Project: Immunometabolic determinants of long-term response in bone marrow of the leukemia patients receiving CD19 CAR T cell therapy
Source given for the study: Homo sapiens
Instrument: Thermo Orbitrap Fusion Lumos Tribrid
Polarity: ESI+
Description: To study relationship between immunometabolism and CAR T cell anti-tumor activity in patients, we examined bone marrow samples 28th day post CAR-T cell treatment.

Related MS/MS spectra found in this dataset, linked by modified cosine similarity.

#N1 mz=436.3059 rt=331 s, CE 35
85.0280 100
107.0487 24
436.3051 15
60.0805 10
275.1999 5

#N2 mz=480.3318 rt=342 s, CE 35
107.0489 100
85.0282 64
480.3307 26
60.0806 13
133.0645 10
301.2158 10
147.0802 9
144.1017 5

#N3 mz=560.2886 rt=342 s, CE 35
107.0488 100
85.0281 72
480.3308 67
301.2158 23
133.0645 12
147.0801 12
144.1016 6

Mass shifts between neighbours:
N2 - N1: 44.0258 (+C2H4O)
N3 - N2: 79.9568 (+O3S)

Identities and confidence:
N1: [M+H]+ of CAR 18:4;O, C25H41NO5 (rule-based lipid annotation).
N2: Lipid: CAR 20:4;O2 (C27H45NO6, [M+H]+). May be an in-source fragment of N3.
N3: Formula only (level 4): ion C27H46NO9S+; adduct uncertain.
